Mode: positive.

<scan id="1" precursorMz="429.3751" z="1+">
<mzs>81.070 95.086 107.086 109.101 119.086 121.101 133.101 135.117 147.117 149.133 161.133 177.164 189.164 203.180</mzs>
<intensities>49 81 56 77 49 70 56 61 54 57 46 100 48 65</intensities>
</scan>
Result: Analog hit: 24(S)-hydroxycholesterol | CC(C)C(O)CCC(C)C1CCC2C3CC=C4CC(O)CCC4(C)C3CCC12C | [M+H-H2O]+ | delta +44.0262 | +C2H4O. That gives C29H49O2+. The formula is firmer than the structure. RT = 291 s.
Annotated peaks: 203.180 C15H23+; 189.164 C14H21+; 177.164 C13H21+; 161.133 C12H17+; 149.133 C11H17+; 147.117 C11H15+; 119.086 C9H11+; 109.101 C8H13+; 107.086 C8H11+; 95.086 C7H11+; 81.070 C6H9+

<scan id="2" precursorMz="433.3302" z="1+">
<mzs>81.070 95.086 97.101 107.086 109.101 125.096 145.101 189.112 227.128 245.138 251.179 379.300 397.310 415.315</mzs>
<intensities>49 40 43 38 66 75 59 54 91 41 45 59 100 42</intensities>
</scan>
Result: The ion is C27H45O4+. Class: Steroids and steroid derivatives. (p = 1.00). RT = 244 s.
Ranked candidates: 0.19 Calcitetrol, C=C1C(=CC=C2CCCC3(C)C2CCC3C(C)CCC(O)C(C)(C)O)CC(O)CC1O as [M+H]+; 0.05 CC(CCC(=O)C(C)(C)O)C1CCC2C3C(O)CC4CC(O)CCC4(C)C3CC(O)C12C as [M+H-H2O]+; 0.04 Anhydroscymnol, CC(CCC1OCC1CO)C1CCC2C3C(O)CC4CC(O)CCC4(C)C3CC(O)C12C as [M+H-H2O]+; 0.03 3alpha,7alpha,12alpha,24-tetrahydroxy-5beta-cholestan-26-al, CC(C=O)C(O)CCC(C)C1CCC2C3C(O)CC4CC(O)CCC4(C)C3CC(O)C12C as [M+H-H2O]+; 0.69 other
Annotated peaks: 397.310 C27H41O2+ (loss of 2 H2O); 379.300 C27H39O+ (loss of 3 H2O); 227.128 C12H19O4+; 189.112 C9H17O4+; 145.101 C11H13+; 109.101 C8H13+; 107.086 C8H11+; 97.101 C7H13+; 95.086 C7H11+; 81.070 C6H9+

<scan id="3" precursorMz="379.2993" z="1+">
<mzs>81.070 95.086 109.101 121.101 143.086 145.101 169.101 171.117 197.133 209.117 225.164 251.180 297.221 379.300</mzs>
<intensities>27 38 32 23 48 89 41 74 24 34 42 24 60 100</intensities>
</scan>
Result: The ion is C27H39O+. Class: Steroids and steroid derivatives. (p = 1.00) May be an in-source fragment of scan 2. RT = 244 s.
Annotated peaks: 379.300 precursor; 297.221 C21H29O+ (loss of C6H10); 251.180 C19H23+ (loss of C8H16O); 225.164 C17H21+ (loss of C10H18O); 197.133 C15H17+ (loss of C12H22O); 171.117 C13H15+; 169.101 C13H13+; 145.101 C11H13+; 143.086 C11H11+; 109.101 C8H13+; 95.086 C7H11+; 81.070 C6H9+

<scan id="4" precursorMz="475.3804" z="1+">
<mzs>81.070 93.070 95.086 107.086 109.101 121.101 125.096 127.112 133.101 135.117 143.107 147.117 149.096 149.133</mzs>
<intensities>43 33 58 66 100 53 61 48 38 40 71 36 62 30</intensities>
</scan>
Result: The ion is C30H51O4+. (p = 1.00). RT = 282 s.
Annotated peaks: 149.133 C11H17+; 149.096 C10H13O+; 147.117 C11H15+; 143.107 C8H15O2+; 127.112 C8H15O+; 109.101 C8H13+; 107.086 C8H11+; 95.086 C7H11+; 93.070 C7H9+; 81.070 C6H9+

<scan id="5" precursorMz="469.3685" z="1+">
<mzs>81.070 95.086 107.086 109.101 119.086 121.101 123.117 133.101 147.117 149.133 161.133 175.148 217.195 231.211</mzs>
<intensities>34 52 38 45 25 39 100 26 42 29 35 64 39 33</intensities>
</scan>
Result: Likely formula C31H48O3 ([M+H]+, ion C31H49O3+). (p = 0.84). RT = 280 s.
Annotated peaks: 231.211 C17H27+; 217.195 C16H25+; 175.148 C13H19+; 161.133 C12H17+; 149.133 C11H17+; 147.117 C11H15+; 123.117 C9H15+; 119.086 C9H11+; 109.101 C8H13+; 107.086 C8H11+; 95.086 C7H11+; 81.070 C6H9+

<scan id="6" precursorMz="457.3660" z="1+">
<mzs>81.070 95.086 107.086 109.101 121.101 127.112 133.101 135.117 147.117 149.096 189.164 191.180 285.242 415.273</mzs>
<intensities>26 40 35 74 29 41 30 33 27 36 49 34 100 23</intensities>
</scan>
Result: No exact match. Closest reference: Uvaol, CC1CCC2(CO)CCC3(C)C(=CCC4C5(C)CCC(O)C(C)(C)C5CCC43C)C2C1C ([M+H]+ 443.3884), shifted by +13.9793 (+O -H2). Formula C30H48O3, [M+H]+. The formula is firmer than the structure. RT = 286 s.
Annotated peaks: 191.180 C14H23+; 189.164 C14H21+; 149.096 C10H13O+; 147.117 C11H15+; 109.101 C8H13+; 107.086 C8H11+; 95.086 C7H11+; 81.070 C6H9+

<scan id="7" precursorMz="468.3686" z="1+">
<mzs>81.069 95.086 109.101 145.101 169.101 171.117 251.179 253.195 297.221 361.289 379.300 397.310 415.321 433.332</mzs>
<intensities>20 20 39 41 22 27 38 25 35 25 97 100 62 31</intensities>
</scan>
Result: Likely formula C27H46O5 ([M+NH4]+, ion C27H50NO5+). Class: Steroids and steroid derivatives. (p = 0.95). RT = 243 s.
Annotated peaks: 433.332 C27H45O4+ (loss of H2O + NH3); 415.321 C27H43O3+ (loss of 2 H2O + NH3); 397.310 C27H41O2+ (loss of H9NO3); 379.300 C27H39O+ (loss of H11NO4); 253.195 C19H25+; 251.179 C19H23+; 171.117 C13H15+; 169.101 C13H13+; 145.101 C11H13+; 109.101 C8H13+; 95.086 C7H11+; 81.069 C6H9+

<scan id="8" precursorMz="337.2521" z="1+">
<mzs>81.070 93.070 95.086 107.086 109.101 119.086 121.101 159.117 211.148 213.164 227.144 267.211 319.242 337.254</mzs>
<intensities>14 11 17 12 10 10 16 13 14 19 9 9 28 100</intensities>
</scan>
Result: The ion is C24H33O+. Possibly formed in the source. (p = 0.99). RT = 301 s.
Annotated peaks: 337.254 precursor; 319.242 C24H31+ (loss of H2O); 267.211 C20H27+ (loss of C4H6O); 227.144 C16H19O+ (loss of C8H14); 213.164 C16H21+ (loss of C8H12O); 211.148 C16H19+ (loss of C8H14O); 159.117 C12H15+ (loss of C12H18O); 119.086 C9H11+; 109.101 C8H13+; 107.086 C8H11+; 95.086 C7H11+; 93.070 C7H9+; 81.070 C6H9+

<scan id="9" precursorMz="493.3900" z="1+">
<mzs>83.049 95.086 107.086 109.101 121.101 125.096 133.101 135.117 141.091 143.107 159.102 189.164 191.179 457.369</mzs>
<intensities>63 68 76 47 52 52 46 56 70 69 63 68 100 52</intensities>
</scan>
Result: Best ion formula, uncertain: C30H53O5+. (p = 0.56). RT = 288 s.
Annotated peaks: 457.369 C30H49O3+ (loss of 2 H2O); 191.179 C14H23+; 189.164 C14H21+; 159.102 C8H15O3+; 143.107 C8H15O2+; 141.091 C8H13O2+; 109.101 C8H13+; 107.086 C8H11+; 95.086 C7H11+; 83.049 C5H7O+

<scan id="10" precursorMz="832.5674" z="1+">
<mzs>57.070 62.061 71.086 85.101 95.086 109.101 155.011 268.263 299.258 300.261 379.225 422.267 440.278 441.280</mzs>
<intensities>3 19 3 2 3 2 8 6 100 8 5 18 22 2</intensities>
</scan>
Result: No annotation. RT = 297 s

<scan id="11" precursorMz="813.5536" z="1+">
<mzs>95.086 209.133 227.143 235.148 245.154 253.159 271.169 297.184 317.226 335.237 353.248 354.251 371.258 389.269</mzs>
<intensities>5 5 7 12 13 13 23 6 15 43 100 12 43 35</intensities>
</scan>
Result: The ion is C48H77O10+. Class: Steroids and steroid derivatives. (p = 1.00). RT = 239 s.
Annotated peaks: 389.269 C24H37O4+; 371.258 C24H35O3+; 353.248 C24H33O2+; 335.237 C24H31O+; 317.226 C24H29+; 297.184 C20H25O2+; 271.169 C18H23O2+; 253.159 C18H21O+; 245.154 C16H21O2+; 235.148 C18H19+; 227.143 C16H19O+; 209.133 C16H17+; 95.086 C7H11+

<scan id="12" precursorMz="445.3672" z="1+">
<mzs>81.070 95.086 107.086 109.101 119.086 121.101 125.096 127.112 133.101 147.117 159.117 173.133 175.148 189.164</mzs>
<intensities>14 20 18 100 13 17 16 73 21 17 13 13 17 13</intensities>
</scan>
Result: Level 3: related to the [M+H]+ ion of Dipterocarpol, CC(C)=CCCC(C)(O)C1CCC2(C)C1CCC1C3(C)CCC(=O)C(C)(C)C3CCC12C, with +O -CH2 (+1.9793 Da). That gives C29H48O3 ([M+H]+). The link is tentative. RT = 252 s.
Annotated peaks: 189.164 C14H21+; 175.148 C13H19+; 173.133 C13H17+; 159.117 C12H15+; 147.117 C11H15+; 127.112 C8H15O+; 119.086 C9H11+; 109.101 C8H13+; 107.086 C8H11+; 95.086 C7H11+; 81.070 C6H9+

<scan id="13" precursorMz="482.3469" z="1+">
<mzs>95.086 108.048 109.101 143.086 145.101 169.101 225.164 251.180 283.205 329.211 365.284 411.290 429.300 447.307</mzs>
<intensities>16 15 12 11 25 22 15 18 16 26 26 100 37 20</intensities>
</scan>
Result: Likely formula C27H44O6 ([M+NH4]+, ion C27H48NO6+). Class: Steroids and steroid derivatives. (p = 0.92). RT = 253 s.
Ranked candidates for C27H44O6 [M+NH4]+: 0.15 Ecdysone, CC(C(O)CCC(C)(C)O)C1CCC2(O)C3=CC(=O)C4CC(O)C(O)CC4(C)C3CCC12C; 0.08 Ponasterone A, CC(C)CCC(O)C(C)(O)C1CCC2(O)C3=CC(=O)C4CC(O)C(O)CC4(C)C3CCC12C; 0.03 CC(=CCCC(C)C1CCC2C3C(O)CC4CC(O)CC(O)C4(C)C3CC(O)C12C)C(=O)O; 0.74 other
Annotated peaks: 429.300 C27H41O4+ (loss of 2 H2O + NH3); 411.290 C27H39O3+ (loss of H9NO3); 365.284 C26H37O+ (loss of CH11NO5); 251.180 C19H23+; 225.164 C17H21+; 169.101 C13H13+; 145.101 C11H13+; 143.086 C11H11+; 109.101 C8H13+; 95.086 C7H11+

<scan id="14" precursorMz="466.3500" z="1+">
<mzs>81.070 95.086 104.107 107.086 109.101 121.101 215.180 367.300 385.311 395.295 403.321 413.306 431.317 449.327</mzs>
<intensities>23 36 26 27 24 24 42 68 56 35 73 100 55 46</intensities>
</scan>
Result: The ion is C27H48NO5+. Class: Steroids and steroid derivatives. (p = 0.99). RT = 295 s.
Annotated peaks: 449.327 C27H45O5+ (loss of NH3); 431.317 C27H43O4+ (loss of H2O + NH3); 413.306 C27H41O3+ (loss of 2 H2O + NH3); 403.321 C26H43O3+ (loss of CH5NO2); 395.295 C27H39O2+ (loss of H9NO3); 385.311 C26H41O2+ (loss of CH7NO3); 367.300 C26H39O+ (loss of CH9NO4); 215.180 C16H23+; 109.101 C8H13+; 107.086 C8H11+; 95.086 C7H11+; 81.070 C6H9+

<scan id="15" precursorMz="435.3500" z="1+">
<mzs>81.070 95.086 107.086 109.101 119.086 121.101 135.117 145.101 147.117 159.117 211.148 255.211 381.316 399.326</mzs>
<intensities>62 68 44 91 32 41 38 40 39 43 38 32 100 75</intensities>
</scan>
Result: The ion is C27H47O4+. Class: Steroids and steroid derivatives. (p = 1.00). RT = 276 s.
Annotated peaks: 399.326 C27H43O2+ (loss of 2 H2O); 381.316 C27H41O+ (loss of 3 H2O); 211.148 C16H19+; 159.117 C12H15+; 147.117 C11H15+; 145.101 C11H13+; 119.086 C9H11+; 109.101 C8H13+; 107.086 C8H11+; 95.086 C7H11+; 81.070 C6H9+

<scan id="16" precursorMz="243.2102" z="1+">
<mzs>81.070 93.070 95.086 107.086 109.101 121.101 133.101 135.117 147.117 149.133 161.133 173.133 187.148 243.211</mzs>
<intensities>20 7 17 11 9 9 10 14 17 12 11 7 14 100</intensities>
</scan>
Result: The ion is C18H27+. (p = 1.00). RT = 278 s.
Annotated peaks: 243.211 precursor; 187.148 C14H19+ (loss of C4H8); 173.133 C13H17+ (loss of C5H10); 161.133 C12H17+ (loss of C6H10); 149.133 C11H17+ (loss of C7H10); 147.117 C11H15+ (loss of C7H12); 109.101 C8H13+ (loss of C10H14); 107.086 C8H11+ (loss of C10H16); 95.086 C7H11+ (loss of C11H16); 93.070 C7H9+ (loss of C11H18); 81.070 C6H9+ (loss of C12H18)

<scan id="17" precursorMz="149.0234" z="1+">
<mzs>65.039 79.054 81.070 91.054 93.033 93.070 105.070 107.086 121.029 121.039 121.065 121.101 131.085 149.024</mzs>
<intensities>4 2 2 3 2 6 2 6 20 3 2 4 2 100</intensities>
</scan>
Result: The ion is C8H5O3+. (p = 1.00). RT = 263 s.
Annotated peaks: 149.024 precursor; 121.029 C7H5O2+ (loss of CO); 93.033 C6H5O+ (loss of C2O2); 65.039 C5H5+ (loss of C3O3)

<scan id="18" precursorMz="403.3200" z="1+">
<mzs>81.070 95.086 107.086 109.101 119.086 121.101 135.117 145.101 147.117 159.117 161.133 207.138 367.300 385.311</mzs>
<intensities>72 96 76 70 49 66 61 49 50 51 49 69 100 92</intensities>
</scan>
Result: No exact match. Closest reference: Muricholic acid, CC(CCC(=O)O)C1CCC2C3C(O)C(O)C4CC(O)CCC4(C)C3CCC12C ([M+H-2H2O]+ 373.2737), shifted by +30.0470 (+C2H6). That gives C26H43O3+. Treat the relationship as a lead only. RT = 264 s.
Annotated peaks: 385.311 C26H41O2+ (loss of H2O); 367.300 C26H39O+ (loss of 2 H2O); 207.138 C13H19O2+ (loss of C13H24O); 161.133 C12H17+; 159.117 C12H15+; 147.117 C11H15+; 145.101 C11H13+; 119.086 C9H11+; 109.101 C8H13+; 107.086 C8H11+; 95.086 C7H11+; 81.070 C6H9+

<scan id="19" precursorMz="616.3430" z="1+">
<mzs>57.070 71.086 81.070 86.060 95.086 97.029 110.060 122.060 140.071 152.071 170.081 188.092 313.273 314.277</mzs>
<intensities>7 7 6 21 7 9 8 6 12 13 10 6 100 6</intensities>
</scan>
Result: Likely formula C27H54NO12P ([M+H]+, ion C27H55NO12P+). Class: Glycerophospholipids. (p = 0.96). RT = 302 s.
Annotated peaks: 313.273 C19H37O3+; 188.092 C8H14NO4+; 170.081 C8H12NO3+; 152.071 C8H10NO2+; 140.071 C7H10NO2+; 122.060 C7H8NO+; 110.060 C6H8NO+; 97.029 C5H5O2+; 95.086 C7H11+; 86.060 C4H8NO+; 81.070 C6H9+; 71.086 C5H11+; 57.070 C4H9+

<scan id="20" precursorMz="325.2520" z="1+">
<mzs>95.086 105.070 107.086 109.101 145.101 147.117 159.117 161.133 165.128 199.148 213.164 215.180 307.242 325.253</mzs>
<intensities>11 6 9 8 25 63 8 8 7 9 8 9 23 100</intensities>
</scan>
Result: The ion is C23H33O+. (p = 0.99). RT = 290 s.
Annotated peaks: 325.253 precursor; 307.242 C23H31+ (loss of H2O); 215.180 C16H23+ (loss of C7H10O); 213.164 C16H21+ (loss of C7H12O); 199.148 C15H19+ (loss of C8H14O); 165.128 C11H17O+ (loss of C12H16); 161.133 C12H17+ (loss of C11H16O); 159.117 C12H15+ (loss of C11H18O); 147.117 C11H15+ (loss of C12H18O); 145.101 C11H13+ (loss of C12H20O); 109.101 C8H13+; 107.086 C8H11+; 105.070 C8H9+; 95.086 C7H11+

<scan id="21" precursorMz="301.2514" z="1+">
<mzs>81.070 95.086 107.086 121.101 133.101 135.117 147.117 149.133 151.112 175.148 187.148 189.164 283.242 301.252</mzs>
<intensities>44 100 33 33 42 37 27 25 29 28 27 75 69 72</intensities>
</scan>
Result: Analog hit: Androsterone | CC12CCC3C(CCC4CC(O)CCC43C)C1CCC2=O | [M+H-H2O]+ | delta +28.0313 | +C2H4. That gives C21H33O+. Treat the relationship as a lead only. RT = 240 s.
Annotated peaks: 301.252 precursor; 283.242 C21H31+ (loss of H2O); 189.164 C14H21+ (loss of C7H12O); 187.148 C14H19+ (loss of C7H14O); 175.148 C13H19+ (loss of C8H14O); 151.112 C10H15O+ (loss of C11H18); 149.133 C11H17+ (loss of C10H16O); 147.117 C11H15+ (loss of C10H18O); 107.086 C8H11+ (loss of C13H22O); 95.086 C7H11+; 81.070 C6H9+

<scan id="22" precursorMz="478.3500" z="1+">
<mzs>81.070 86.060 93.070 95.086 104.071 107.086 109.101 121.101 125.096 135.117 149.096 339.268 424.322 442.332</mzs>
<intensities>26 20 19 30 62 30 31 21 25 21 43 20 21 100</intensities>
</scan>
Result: Best ion formula, uncertain: C28H48NO5+. Class: Steroids and steroid derivatives. (p = 0.58). RT = 279 s.
Ranked candidates for C28H47NO5 [M+H]+: 0.05 gamma-aminobutyroursodeoxycholic acid, CC(CCC(=O)NCCCC(=O)O)C1CCC2C3C(O)CC4CC(O)CCC4(C)C3CCC12C; 0.04 CC(CNC(=O)CCC(C)C1CCC2C3C(O)CC4CC(O)CCC4(C)C3CCC12C)C(=O)O; 0.03 CC(CC(=O)O)NC(=O)CCC(C)C1CCC2C3C(O)CC4CC(O)CCC4(C)C3CCC12C; 0.88 other
Annotated peaks: 442.332 C28H44NO3+ (loss of 2 H2O); 424.322 C28H42NO2+ (loss of 3 H2O); 149.096 C10H13O+; 109.101 C8H13+; 107.086 C8H11+; 104.071 C4H10NO2+; 95.086 C7H11+; 93.070 C7H9+; 86.060 C4H8NO+; 81.070 C6H9+

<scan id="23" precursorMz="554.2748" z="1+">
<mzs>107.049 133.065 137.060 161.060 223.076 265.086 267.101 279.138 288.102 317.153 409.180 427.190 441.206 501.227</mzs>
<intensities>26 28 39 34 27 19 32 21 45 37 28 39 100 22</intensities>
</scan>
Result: The ion is C31H40NO8+. (p = 0.93). RT = 272 s.
Annotated peaks: 501.227 C31H33O6+ (loss of 2 H2O + NH3); 441.206 C29H29O4+ (loss of C2H11NO4); 427.190 C28H27O4+ (loss of C3H13NO4); 409.180 C28H25O3+ (loss of C3H15NO5); 317.153 C22H21O2+; 288.102 C19H14NO2+; 279.138 C19H19O2+; 267.101 C17H15O3+; 265.086 C17H13O3+; 223.076 C15H11O2+; 161.060 C10H9O2+; 137.060 C8H9O2+; 133.065 C9H9O+; 107.049 C7H7O+

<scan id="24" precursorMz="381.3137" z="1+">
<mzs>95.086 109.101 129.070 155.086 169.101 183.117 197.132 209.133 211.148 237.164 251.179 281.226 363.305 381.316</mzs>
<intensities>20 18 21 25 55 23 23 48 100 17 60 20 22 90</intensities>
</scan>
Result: The ion is C27H41O+. Class: Steroids and steroid derivatives. Possibly formed in the source. (p = 1.00). RT = 277 s.
Annotated peaks: 381.316 precursor; 363.305 C27H39+ (loss of H2O); 281.226 C21H29+ (loss of C6H12O); 251.179 C19H23+ (loss of C8H18O); 237.164 C18H21+ (loss of C9H20O); 211.148 C16H19+ (loss of C11H22O); 209.133 C16H17+ (loss of C11H24O); 197.132 C15H17+ (loss of C12H24O); 183.117 C14H15+ (loss of C13H26O); 169.101 C13H13+; 155.086 C12H11+; 129.070 C10H9+; 109.101 C8H13+; 95.086 C7H11+

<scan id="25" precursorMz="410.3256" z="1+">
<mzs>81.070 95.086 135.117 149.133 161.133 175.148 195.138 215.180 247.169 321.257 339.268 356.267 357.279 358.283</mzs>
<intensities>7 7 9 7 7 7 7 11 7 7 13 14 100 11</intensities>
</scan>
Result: [M+NH4]+ of C24H40O4: ChenoDeoxyCholic acid, CC(CCC(=O)O)C1CCC2C3C(O)CC4CC(O)CCC4(C)C3CCC12C, or an isomer much like it. Class: Steroids and steroid derivatives. (p = 0.91). RT = 297 s.
Ranked candidates for C24H40O4 [M+NH4]+: 0.30 Deoxycholic acid, CC(CCC(=O)O)C1CCC2C3CCC4CC(O)CCC4(C)C3CC(O)C12C; 0.11 ChenoDeoxyCholic acid, CC(CCC(=O)O)C1CCC2C3C(O)CC4CC(O)CCC4(C)C3CCC12C; 0.09 Hyodeoxycholic acid, CC(CCC(=O)O)C1CCC2C3CC(O)C4CC(O)CCC4(C)C3CCC12C; 0.05 11beta,12beta-Dihydroxy-5beta-cholan-24-oic Acid, CC(CCC(=O)O)C1CCC2C3CCC4CCCCC4(C)C3C(O)C(O)C12C; 0.05 CC(CCC(=O)O)C1CCC2C3CCC4CC(O)CCC4(C)C3C(O)CC12C; 0.40 other
Annotated peaks: 357.279 C24H37O2+ (loss of 2 H2O + NH3); 339.268 C24H35O+ (loss of H9NO3); 321.257 C24H33+ (loss of H11NO4); 215.180 C16H23+ (loss of C8H21NO4); 195.138 C12H19O2+; 175.148 C13H19+; 161.133 C12H17+; 149.133 C11H17+; 95.086 C7H11+; 81.070 C6H9+

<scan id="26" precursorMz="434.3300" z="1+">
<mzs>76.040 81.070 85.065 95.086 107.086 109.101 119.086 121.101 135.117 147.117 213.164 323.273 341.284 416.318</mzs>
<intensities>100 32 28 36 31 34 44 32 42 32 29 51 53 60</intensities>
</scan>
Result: C26H43NO4, [M+H]+: Glycolithocholic acid or an isomer (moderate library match). CC(CCC(=O)NCC(=O)O)C1CCC2C3CCC4CC(O)CCC4(C)C3CCC12C. Class: Lipids and lipid-like molecules > Steroids and steroid derivatives. RT = 294 s.
Annotated peaks: 416.318 C26H42NO3+ (loss of H2O); 341.284 C24H37O+ (loss of C2H7NO3); 323.273 C24H35+ (loss of C2H9NO4); 213.164 C16H21+; 147.117 C11H15+; 119.086 C9H11+; 109.101 C8H13+; 107.086 C8H11+; 95.086 C7H11+; 85.065 C5H9O+; 81.070 C6H9+; 76.040 C2H6NO2+

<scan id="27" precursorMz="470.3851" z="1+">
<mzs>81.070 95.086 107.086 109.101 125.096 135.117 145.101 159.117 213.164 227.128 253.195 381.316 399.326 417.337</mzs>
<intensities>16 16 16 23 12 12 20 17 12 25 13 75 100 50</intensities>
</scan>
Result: Level 3: related to the [M+NH4]+ ion of trihydroxycholestanoic acid, CC(CCCC(C)C1CCC2C3C(O)CC4CC(O)CCC4(C)C3CC(O)C12C)C(=O)O, with +H2 (+2.0157 Da). That gives C27H48O5 ([M+NH4]+). The scaffold is a hypothesis. RT = 261 s.
Annotated peaks: 417.337 C27H45O3+ (loss of 2 H2O + NH3); 399.326 C27H43O2+ (loss of H9NO3); 381.316 C27H41O+ (loss of H11NO4); 253.195 C19H25+; 213.164 C16H21+; 159.117 C12H15+; 145.101 C11H13+; 109.101 C8H13+; 107.086 C8H11+; 95.086 C7H11+; 81.070 C6H9+

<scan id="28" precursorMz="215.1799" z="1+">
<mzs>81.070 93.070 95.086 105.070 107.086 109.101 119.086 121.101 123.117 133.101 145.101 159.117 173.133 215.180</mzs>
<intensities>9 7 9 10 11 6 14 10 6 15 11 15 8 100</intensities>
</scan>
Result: The ion is C16H23+. (p = 1.00). RT = 279 s.
Annotated peaks: 215.180 precursor; 173.133 C13H17+ (loss of C3H6); 159.117 C12H15+ (loss of C4H8); 145.101 C11H13+ (loss of C5H10); 123.117 C9H15+ (loss of C7H8); 119.086 C9H11+ (loss of C7H12); 109.101 C8H13+ (loss of C8H10); 107.086 C8H11+ (loss of C8H12); 105.070 C8H9+ (loss of C8H14); 95.086 C7H11+ (loss of C9H12); 93.070 C7H9+ (loss of C9H14); 81.070 C6H9+ (loss of C10H14)

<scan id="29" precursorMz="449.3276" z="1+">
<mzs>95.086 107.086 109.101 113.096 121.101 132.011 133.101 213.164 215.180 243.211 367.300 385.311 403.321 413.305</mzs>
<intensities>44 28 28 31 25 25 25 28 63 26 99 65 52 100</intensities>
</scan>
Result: Level 3: related to the [M+H]+ ion of 12-Ketolithocholic acid, CC(CCC(=O)O)C1CCC2C3CCC4CC(O)CCC4(C)C3CC(=O)C12C, with +C3H6O (+58.0419 Da). Likely C27H44O5, observed as [M+H]+. The scaffold is a hypothesis. RT = 294 s.
Annotated peaks: 413.305 C27H41O3+ (loss of 2 H2O); 385.311 C26H41O2+ (loss of CH2O2 + H2O); 367.300 C26H39O+ (loss of CH6O4); 215.180 C16H23+; 213.164 C16H21+; 109.101 C8H13+; 107.086 C8H11+; 95.086 C7H11+

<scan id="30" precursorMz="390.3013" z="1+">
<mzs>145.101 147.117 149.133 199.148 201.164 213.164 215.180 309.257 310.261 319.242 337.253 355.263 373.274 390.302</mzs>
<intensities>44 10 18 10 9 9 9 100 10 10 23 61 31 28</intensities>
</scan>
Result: The ion is C24H40NO3+. Class: Steroids and steroid derivatives. (p = 0.98). RT = 252 s.
Ranked candidates: 0.07 CC(CCC(=O)O)C1CCC2C3=CCC4CCCCC4(C)C3CC(=O)C21C as [M+NH4]+ (in silico); 0.03 CC(CCC(=O)O)C1CCC2C3CCC4CC(N)CCC4(C)C3CC(=O)C12C as [M+H]+ (in silico); 0.90 other
Annotated peaks: 390.302 precursor; 373.274 C24H37O3+ (loss of NH3); 355.263 C24H35O2+ (loss of H2O + NH3); 337.253 C24H33O+ (loss of 2 H2O + NH3); 319.242 C24H31+ (loss of H9NO3); 309.257 C23H33+ (loss of CH7NO3); 215.180 C16H23+ (loss of C8H17NO3); 213.164 C16H21+ (loss of C8H19NO3); 201.164 C15H21+ (loss of C9H19NO3); 199.148 C15H19+ (loss of C9H21NO3); 149.133 C11H17+; 147.117 C11H15+; 145.101 C11H13+

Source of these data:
Species: Homo sapiens
Mass spectrometer: Q Exactive
Run details: material: feces; method: C18 positive ESI, Q Exactive; extract: ethanol-water (9:1); clinical group: healthy
Study: Amerindians UrbanizationGradient
Accession: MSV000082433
